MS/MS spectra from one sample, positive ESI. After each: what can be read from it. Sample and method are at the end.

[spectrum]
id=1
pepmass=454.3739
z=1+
89.060  100 <C4H9O2+>
133.086  49 <C6H13O3+>
74.097  35
95.050  35 <C6H7O+>
57.071  26 <C4H9+>
71.086  20 <C5H11+>
85.102  20 <C6H13+>
359.203  19
263.144  12
177.112  12 <C8H17O4+>
67.055  10 <C5H7+>
331.209  8
59.050  7 <C3H7O+>
283.176  7 <C12H27O7+>
191.143  6 <C13H19O+>
81.070  6 <C6H9+>
235.149  5
179.087  5
201.128  5 <C14H17O+>
87.044  5 <C4H7O2+>
119.085  4 <C9H11+>
73.065  4 <C4H9O+>
Call: Composition C23H52NO7+; not identified further. (p = 1.00). Elutes at 10.2 min.

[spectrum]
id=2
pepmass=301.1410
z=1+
301.141  100 <precursor>
123.080  13 <C8H11O+>
133.102  11 <C10H13+>
109.101  11 <C8H13+>
81.070  10 <C6H9+>
95.086  10 <C7H11+>
283.206  10
107.086  9 <C8H11+>
123.117  9 <C9H15+>
135.117  8 <C10H15+>
147.116  7
119.085  7 <C9H11+>
255.208  7
177.126  7
201.090  7 <C11H14NaO2+>
171.117  7 <C13H15+>
235.875  6
95.050  6 <C6H7O+>
83.086  6 <C6H11+>
57.071  6 <C4H9+>
206.991  5
69.071  5 <C5H9+>
Call: C16H22NaO4+; most likely C16H22O4 as [M+Na]+. No structure assigned. (p = 0.92). Elutes at 10.3 min.

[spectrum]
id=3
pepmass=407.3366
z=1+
89.060  100
57.071  36 <C4H9+>
71.086  32 <C5H11+>
133.086  28
85.102  20 <C6H13+>
130.086  6
74.097  5
73.065  5 <C4H9O+>
107.071  5
Call: Level 2: Laureth-5 | C22H46O6 | [M+H]+ | CCCCCCCCCCCCOCCOCCOCCOCCOCCO Chain, branch and double-bond positions are not determined. Elutes at 10.5 min.

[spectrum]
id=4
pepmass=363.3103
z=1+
89.060  100
57.071  35 <C4H9+>
71.086  32 <C5H11+>
133.086  25
85.102  21 <C6H13+>
195.123  6 <C8H19O5+>
107.071  6 <C4H11O3+>
130.086  6
73.065  4 <C4H9O+>
90.977  4
151.097  4 <C6H15O4+>
177.112  3
Call: C20H42O5, seen as [M+H]+. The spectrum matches 3,6,9,12-Tetraoxatetracosan-1-ol, CCCCCCCCCCCCOCCOCCOCCOCCO (MSI level 2). Chain, branch and double-bond positions are not determined. Elutes at 10.5 min.

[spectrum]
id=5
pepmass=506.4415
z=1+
89.060  100
133.086  46
97.102  25 <C7H13+>
83.086  23 <C6H11+>
69.071  21 <C5H9+>
74.097  20
57.071  13 <C4H9+>
111.117  10 <C8H15+>
95.086  9 <C7H11+>
81.070  9 <C6H9+>
71.086  8 <C5H11+>
177.112  8
239.148  8 <C10H23O6+>
55.055  7 <C4H7+>
130.086  7
109.101  6 <C8H13+>
85.102  5 <C6H13+>
67.055  5 <C5H7+>
107.070  5 <C4H11O3+>
125.133  4
Call: Composition C28H60NO6+; not identified further. Class: Organooxygen compounds. (p = 1.00). Elutes at 11.4 min.

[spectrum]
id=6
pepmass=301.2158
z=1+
219.174  100 <C15H23O+>
123.081  90 <C8H11O+>
177.128  51 <C12H17O+>
149.096  44 <C10H13O+>
107.086  40 <C8H11+>
159.117  35 <C12H15+>
93.070  34 <C7H9+>
301.216  32 <precursor>
137.096  27 <C9H13O+>
121.101  26 <C9H13+>
175.112  26 <C12H15O+>
163.112  23 <C11H15O+>
149.132  22 <C11H17+>
105.070  22 <C8H9+>
81.070  22 <C6H9+>
95.086  21 <C7H11+>
147.117  19 <C11H15+>
119.086  18 <C9H11+>
135.117  17 <C10H15+>
95.050  17 <C6H7O+>
69.034  17 <C4H5O+>
109.102  15 <C8H13+>
Call: Composition C20H29O2+; not identified further. (p = 0.99). Elutes at 11.5 min.

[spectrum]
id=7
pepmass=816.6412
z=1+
89.060  100 <C4H9O2+>
133.086  36 <C6H13O3+>
57.071  35 <C4H9+>
71.086  28 <C5H11+>
85.102  20 <C6H13+>
87.045  16 <C4H7O2+>
74.097  11
117.091  11 <C6H13O2+>
73.065  9 <C4H9O+>
130.086  9
663.419  9
177.112  8 <C8H17O4+>
83.086  8 <C6H11+>
69.070  8 <C5H9+>
97.101  6 <C7H13+>
131.070  5 <C6H11O3+>
767.233  5
64.018  4
224.274  4
445.272  4
722.775  4
67.998  4
Call: C42H90NO13+; most likely C42H86O13 as [M+NH4]+. No structure assigned. Class: Organooxygen compounds. (p = 0.96). Elutes at 11.9 min.
Structure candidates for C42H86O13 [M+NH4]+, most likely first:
  CCCCCCCCCCCCCCCCCCOCCOCCOCCOCCOCCOCCOCCOCCOCCOCCOCCOCCO, p=49%
  not listed, p=51%

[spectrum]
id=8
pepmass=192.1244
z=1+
192.125  100 <precursor>
110.097  57 <C7H12N+>
151.098  19 <C7H11N4+>
167.056  18
151.123  16
165.113  15 <C8H13N4+>
152.106  14 <C7H12N4+•>
83.086  14 <C6H11+>
109.076  9 <C6H9N2+>
169.035  8
149.082  7 <C7H9N4+>
110.072  7 <C5H8N3+>
68.050  7 <C4H6N+>
133.065  6
175.098  5 <C9H11N4+>
149.046  5
150.103  5 <C8H12N3+>
69.071  5 <C5H9+>
169.051  4
56.050  4 <C3H6N+>
112.087  4 <C5H10N3+>
67.055  4 <C5H7+>
Call: Composition C9H14N5+; not identified further. (p = 1.00). Elutes at 14.2 min.

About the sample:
Mass spectrometer: Q Exactive HF
Preparation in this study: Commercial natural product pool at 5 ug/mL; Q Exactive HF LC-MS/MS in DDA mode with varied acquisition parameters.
Method: DDA, AGC target 1E6
Dose: 5 ug/mL
Material: commercial natural products pool
Data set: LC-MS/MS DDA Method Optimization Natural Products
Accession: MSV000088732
